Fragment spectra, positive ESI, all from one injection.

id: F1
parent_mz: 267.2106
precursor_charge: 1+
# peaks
105.0702:10 <C8H9+>
119.0857:10 <C9H11+>
131.0855:8
141.0705:9 <C11H9+>
143.0855:17
145.1017:10
155.0854:22
157.1016:17
159.1168:8
169.1014:22
171.1170:12
181.1014:7 <C14H13+>
183.1168:19
197.1335:17
211.1489:19
225.1640:8 <C17H21+>
265.1952:12
267.2107:100 <C20H27+ (precursor)>
Result: The ion is C20H27+. Retention time: 10.7 min.

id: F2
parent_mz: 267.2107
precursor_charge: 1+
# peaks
105.0700:16 <C8H9+>
119.0860:11 <C9H11+>
131.0849:11
141.0700:13 <C11H9+>
143.0855:17
145.1012:12
155.0859:25
157.1011:21
159.1171:10
169.1010:31
171.1168:12
181.1002:9
183.1166:22
197.1325:17
211.1480:19
225.1629:9 <C17H21+>
265.1962:12
267.2105:100 <C20H27+ (precursor)>
Result: The ion is C20H27+. Retention time: 10.6 min.

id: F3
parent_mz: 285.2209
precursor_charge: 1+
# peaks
105.0701:22 <C8H9+>
119.0857:12 <C9H11+>
127.1118:12 <C8H15O+>
129.0700:9 <C10H9+>
131.0854:19
143.0854:24
145.1012:75
157.1012:46
159.1169:25
169.1013:12
171.1167:23
183.1166:10
185.1324:9
199.1481:45
211.1481:10
267.2106:12 <C20H27+>
283.2055:19
285.2210:100 <C20H29O+ (precursor)>
Result: The ion is C20H29O+. Retention time: 10.0 min.

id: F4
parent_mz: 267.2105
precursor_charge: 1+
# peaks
105.0700:15 <C8H9+>
119.0858:13 <C9H11+>
131.0858:10
143.0856:17
145.1010:13
155.0856:15
157.1009:19
159.1171:11
169.1013:22
171.1167:13
181.1012:10 <C14H13+>
183.1166:18
185.1318:11
197.1320:16
209.1321:11 <C16H17+>
211.1476:21
265.1947:17
267.2104:100 <C20H27+ (precursor)>
Result: The ion is C20H27+. Retention time: 10.4 min.

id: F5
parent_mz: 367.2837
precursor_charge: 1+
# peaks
81.0698:14 <C6H9+>
105.0696:29 <C8H9+>
109.1013:21 <C8H13+>
119.0852:18 <C9H11+>
127.1117:23 <C8H15O+>
131.0854:21
133.1016:17
143.0855:20
145.1013:83
157.1013:40
159.1169:32
169.1012:13
171.1168:20
183.1164:14
199.1483:39
211.1482:13
267.2110:17 <C20H27+>
285.2213:100 <C20H29O+>
Result: The ion is C22H39O4+. Retention time: 10.0 min.

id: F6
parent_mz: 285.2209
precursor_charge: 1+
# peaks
105.0701:23 <C8H9+>
117.0700:9 <C9H9+>
119.0858:12 <C9H11+>
127.1118:12 <C8H15O+>
129.0700:9 <C10H9+>
131.0855:17
143.0855:22
145.1013:69
157.1014:45
159.1169:25
169.1015:12
171.1171:21
183.1175:9
199.1483:39
211.1481:9
267.2110:11 <C20H27+>
283.2059:13
285.2213:100 <C20H29O+ (precursor)>
Result: The ion is C20H29O+. Retention time: 10.0 min.

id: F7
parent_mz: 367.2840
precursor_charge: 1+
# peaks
81.0699:14 <C6H9+>
93.0697:12 <C7H9+>
105.0696:25 <C8H9+>
109.1011:27 <C8H13+>
119.0852:14 <C9H11+>
127.1117:23 <C8H15O+>
131.0855:20
143.0854:22
145.1013:71
157.1013:39
159.1172:29
169.1014:12
171.1172:20
183.1170:11
199.1482:41
211.1478:11
267.2115:19 <C20H27+>
285.2210:100 <C20H29O+>
Result: The ion is C22H39O4+. Retention time: 9.8 min.

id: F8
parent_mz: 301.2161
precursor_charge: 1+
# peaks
131.0858:2
143.0856:3
145.1014:4
157.1013:4
159.0807:3 <C11H11O+>
160.0880:2 <C11H12O+•>
161.0961:7 <C11H13O+>
171.1171:4
173.0961:7 <C12H13O+>
187.1118:3 <C13H15O+>
191.1066:2 <C12H15O2+>
201.1276:14 <C14H17O+>
202.1318:3
204.1143:3 <C13H16O2+•>
215.1069:3 <C14H15O2+>
217.1226:4 <C14H17O2+>
283.2059:2 <C20H27O+>
301.2163:100 <C20H29O2+ (precursor)>
Result: The ion is C20H29O2+. Retention time: 10.8 min.

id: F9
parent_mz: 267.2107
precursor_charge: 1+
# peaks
81.0701:11 <C6H9+>
105.0698:20 <C8H9+>
119.0851:17 <C9H11+>
131.0861:11
143.0855:24
145.1010:14
155.0855:23
157.1008:23
159.1170:12
169.1014:26
171.1166:13
181.1006:11 <C14H13+>
183.1167:21
197.1324:14
209.1319:12 <C16H17+>
211.1478:20
265.1958:15
267.2107:100 <C20H27+ (precursor)>
Result: The ion is C20H27+. Retention time: 9.9 min.

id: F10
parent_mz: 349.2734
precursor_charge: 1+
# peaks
81.0698:15 <C6H9+>
105.0700:29 <C8H9+>
107.0856:18 <C8H11+>
109.1012:21 <C8H13+>
119.0856:18 <C9H11+>
127.1121:22 <C8H15O+>
131.0858:27
133.1015:23
143.0853:23
145.1011:96
157.1012:45
159.1166:34
169.1010:18
171.1168:26
183.1172:15
199.1479:43
267.2106:19 <C20H27+>
285.2211:100 <C20H29O+>
Result: Ion formula probably C22H37O3+. Retention time: 10.0 min.

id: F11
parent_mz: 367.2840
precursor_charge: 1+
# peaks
81.0699:11 <C6H9+>
93.0703:13 <C7H9+>
105.0698:24 <C8H9+>
109.1009:27 <C8H13+>
119.0857:18 <C9H11+>
127.1119:22 <C8H15O+>
131.0852:22
143.0852:17
145.1011:72
157.1013:37
159.1165:29
169.1017:14
171.1168:20
183.1168:11
197.1329:11
199.1484:36
267.2106:13 <C20H27+>
285.2209:100 <C20H29O+>
Result: The ion is C22H39O4+. Retention time: 9.8 min.

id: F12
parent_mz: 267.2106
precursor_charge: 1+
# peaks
91.0549:11 <C7H7+>
105.0698:21 <C8H9+>
119.0855:16 <C9H11+>
131.0855:13
143.0854:21
145.1011:14
155.0859:20
157.1013:24
159.1167:11
169.1014:27
171.1173:16
181.1017:11 <C14H13+>
183.1167:22
197.1323:16
209.1328:11 <C16H17+>
211.1481:23
265.1946:13
267.2109:100 <C20H27+ (precursor)>
Result: The ion is C20H27+. Retention time: 9.9 min.

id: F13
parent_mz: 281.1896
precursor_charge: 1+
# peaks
81.0702:32 <C6H9+>
93.0699:26 <C7H9+>
105.0702:45 <C8H9+>
119.0859:37 <C9H11+>
129.0701:30 <C10H9+>
131.0855:34
145.1013:84
157.1012:100
159.1174:37
169.1015:42
171.1177:37
183.1169:41
185.1333:62
197.1334:44
199.1487:68
209.1328:34 <C16H17+>
223.1494:25 <C17H19+>
281.1896:79 <C20H25O+ (precursor)>
Result: The ion is C20H25O+. Retention time: 10.5 min.

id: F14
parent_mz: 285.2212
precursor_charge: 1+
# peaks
105.0702:41 <C8H9+>
107.0854:24 <C8H11+>
119.0855:33 <C9H11+>
131.0858:31
143.0855:43
145.1010:56
155.0861:26
157.1015:58
159.1167:28
169.1014:34
171.1172:25
183.1167:27
185.1322:34
197.1326:30
211.1482:27
267.2115:70 <C20H27+>
283.2058:44
285.2213:100 <C20H29O+ (precursor)>
Result: The ion is C20H29O+. Retention time: 10.7 min.

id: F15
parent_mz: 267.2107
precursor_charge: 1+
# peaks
105.0705:10 <C8H9+>
119.0857:8 <C9H11+>
131.0854:8
141.0703:9 <C11H9+>
143.0857:15
145.1012:9
155.0860:22
157.1009:17
159.1171:7
169.1015:23
171.1168:11
181.1016:8 <C14H13+>
183.1164:18
197.1323:15
211.1486:18
225.1646:8 <C17H21+>
265.1952:10
267.2109:100 <C20H27+ (precursor)>
Result: The ion is C20H27+. Retention time: 10.7 min.

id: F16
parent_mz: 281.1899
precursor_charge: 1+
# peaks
81.0695:34 <C6H9+>
93.0703:37 <C7H9+>
105.0700:55 <C8H9+>
109.1009:49 <C8H13+>
131.0858:42
145.1014:88
155.0855:43
157.1012:100
169.1008:40
171.1167:38
175.1467:16
181.1015:27 <C14H13+>
183.1187:31
185.1326:75
195.1168:45 <C15H15+>
199.1494:49
223.1495:21
281.1892:77 <C20H25O+ (precursor)>
Result: The ion is C20H25O+. Retention time: 10.5 min.

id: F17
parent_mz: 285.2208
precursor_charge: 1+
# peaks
81.0700:18 <C6H9+>
105.0700:34 <C8H9+>
119.0857:21 <C9H11+>
131.0853:28
143.0854:37
145.1011:83
157.1012:62
159.1168:32
169.1016:20
171.1166:30
183.1164:18
185.1324:20
197.1323:17
199.1482:39
211.1474:18
267.2107:25 <C20H27+>
283.2053:56
285.2210:100 <C20H29O+ (precursor)>
Result: The ion is C20H29O+. Retention time: 10.0 min.

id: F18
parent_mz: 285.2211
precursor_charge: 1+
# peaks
105.0700:39 <C8H9+>
107.0856:23 <C8H11+>
119.0858:31 <C9H11+>
131.0857:26
143.0855:32
145.1015:48
155.0860:25
157.1012:46
159.1169:26
169.1014:37
171.1168:26
183.1171:27
185.1327:26
197.1326:24
211.1479:25
267.2107:69 <C20H27+>
283.2057:28
285.2210:100 <C20H29O+ (precursor)>
Result: The ion is C20H29O+. Retention time: 10.7 min.

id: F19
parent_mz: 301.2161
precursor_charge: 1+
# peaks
105.0702:2 <C8H9+>
131.0858:2
143.0859:2
145.1013:5
157.1012:5
159.0807:3 <C11H11O+>
161.0959:7 <C11H13O+>
171.1170:4
173.0962:7 <C12H13O+>
187.1116:3 <C13H15O+>
191.1068:2 <C12H15O2+>
201.1275:14 <C14H17O+>
202.1318:3
204.1143:3 <C13H16O2+•>
215.1070:3 <C14H15O2+>
218.1296:3 <C14H18O2+•>
283.2059:2 <C20H27O+>
301.2163:100 <C20H29O2+ (precursor)>
Result: The ion is C20H29O2+. Retention time: 10.8 min.

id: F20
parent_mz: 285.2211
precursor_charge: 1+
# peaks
81.0698:25 <C6H9+>
105.0702:42 <C8H9+>
119.0854:29 <C9H11+>
131.0858:31
143.0859:42
145.1017:57
157.1015:54
159.1170:29
169.1018:33
171.1169:26
183.1172:28
185.1324:30
197.1329:25
199.1484:24
211.1484:26
267.2116:62 <C20H27+>
283.2065:39
285.2213:100 <C20H29O+ (precursor)>
Result: The ion is C20H29O+. Retention time: 10.7 min.

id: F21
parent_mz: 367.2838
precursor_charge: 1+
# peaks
93.0700:9 <C7H9+>
105.0699:19 <C8H9+>
107.0856:11 <C8H11+>
109.1012:14 <C8H13+>
119.0857:11 <C9H11+>
127.1117:19 <C8H15O+>
131.0856:17
133.1017:15
143.0855:15
145.1013:64
157.1015:34
159.1169:25
169.1012:9
171.1172:15
183.1166:12
199.1481:33
267.2112:17 <C20H27+>
285.2216:100 <C20H29O+>
Result: The ion is C22H39O4+. Retention time: 10.0 min.

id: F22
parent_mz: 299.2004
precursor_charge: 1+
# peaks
81.0701:49 <C6H9+>
93.0701:32 <C7H9+>
105.0700:65 <C8H9+>
109.1013:70 <C8H13+>
119.0862:39 <C9H11+>
121.1014:31
131.0856:38
143.0856:37
145.1015:67
157.1013:71
159.1176:45
169.1010:26
171.1176:32
185.1331:29
199.1478:26
255.2109:39 <C19H27+>
283.2056:55
299.2005:100 <C20H27O2+ (precursor)>
Result: The ion is C20H27O2+. Retention time: 10.0 min.

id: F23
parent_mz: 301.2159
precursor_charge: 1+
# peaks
105.0702:3 <C8H9+>
109.1012:3 <C8H13+>
131.0856:3
143.0855:3
145.1013:5
157.1012:5
159.0807:3 <C11H11O+>
161.0963:8 <C11H13O+>
171.1171:4
173.0963:8 <C12H13O+>
187.1117:3 <C13H15O+>
201.1275:14 <C14H17O+>
202.1321:3
204.1143:3 <C13H16O2+•>
215.1069:3 <C14H15O2+>
217.1228:4 <C14H17O2+>
283.2065:3 <C20H27O+>
301.2165:100 <C20H29O2+ (precursor)>
Result: The ion is C20H29O2+. Retention time: 10.8 min.

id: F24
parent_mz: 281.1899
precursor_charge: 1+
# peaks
81.0706:48 <C6H9+>
105.0703:62 <C8H9+>
109.1013:46 <C8H13+>
119.0858:35 <C9H11+>
131.0852:47
145.1014:73
155.0848:27
157.1015:100
159.1166:33
169.1012:42
171.1171:33
181.1007:31 <C14H13+>
185.1324:49
197.1321:38
199.1485:42
209.1324:38 <C16H17+>
223.1474:29 <C17H19+>
281.1902:83 <C20H25O+ (precursor)>
Result: The ion is C20H25O+. Retention time: 10.5 min.

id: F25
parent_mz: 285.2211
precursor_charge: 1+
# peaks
81.0698:17 <C6H9+>
105.0700:30 <C8H9+>
109.1015:17 <C8H13+>
119.0858:19 <C9H11+>
131.0856:23
143.0857:35
145.1013:67
155.0859:15
157.1011:53
159.1171:26
169.1012:20
171.1169:25
183.1164:18
185.1321:16
199.1482:44
267.2112:21 <C20H27+>
283.2055:38
285.2213:100 <C20H29O+ (precursor)>
Result: The ion is C20H29O+. Retention time: 10.4 min.

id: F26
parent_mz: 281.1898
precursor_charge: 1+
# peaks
81.0696:57 <C6H9+>
93.0703:46 <C7H9+>
105.0698:73 <C8H9+>
109.1012:57 <C8H13+>
119.0858:33 <C9H11+>
131.0851:50
143.0851:67
145.1014:96
155.0855:37
157.1017:93
169.1017:63
181.1011:30 <C14H13+>
185.1332:72
197.1323:56
199.1488:52
209.1326:44 <C16H17+>
223.1484:33 <C17H19+>
281.1910:100 <C20H25O+ (precursor)>
Result: The ion is C20H25O+. Retention time: 10.5 min.

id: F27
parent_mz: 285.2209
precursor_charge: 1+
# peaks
105.0700:27 <C8H9+>
119.0857:16 <C9H11+>
127.1120:13 <C8H15O+>
129.0698:13 <C10H9+>
131.0855:21
143.0855:28
145.1013:82
157.1012:56
159.1169:30
169.1012:15
171.1170:26
183.1168:15
185.1328:14
199.1484:46
211.1481:13
267.2108:16 <C20H27+>
283.2058:37
285.2214:100 <C20H29O+ (precursor)>
Result: The ion is C20H29O+. Retention time: 10.0 min.

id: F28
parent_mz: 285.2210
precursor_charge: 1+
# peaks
81.0699:11 <C6H9+>
105.0700:28 <C8H9+>
119.0855:16 <C9H11+>
127.1118:13 <C8H15O+>
129.0697:12 <C10H9+>
131.0854:19
143.0852:29
145.1011:79
157.1013:52
159.1168:28
169.1010:16
171.1169:26
183.1167:13
197.1324:11
199.1484:46
267.2106:13 <C20H27+>
283.2056:25
285.2209:100 <C20H29O+ (precursor)>
Result: The ion is C20H29O+. Retention time: 9.8 min.

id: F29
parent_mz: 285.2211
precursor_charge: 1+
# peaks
81.0702:15 <C6H9+>
105.0701:25 <C8H9+>
109.1015:14 <C8H13+>
119.0860:17 <C9H11+>
129.0699:14 <C10H9+>
131.0856:22
143.0853:32
145.1011:76
157.1014:56
159.1169:24
169.1015:21
171.1172:25
183.1169:18
185.1322:14
199.1485:49
267.2106:17 <C20H27+>
283.2059:28
285.2213:100 <C20H29O+ (precursor)>
Result: The ion is C20H29O+. Retention time: 10.5 min.

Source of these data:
Acquired on: impact II
Preparation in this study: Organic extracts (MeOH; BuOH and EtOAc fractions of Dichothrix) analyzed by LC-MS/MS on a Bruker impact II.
Sample metadata: material: dictyol B; run type: standard
Data set: Sea Urchin Feeding studies
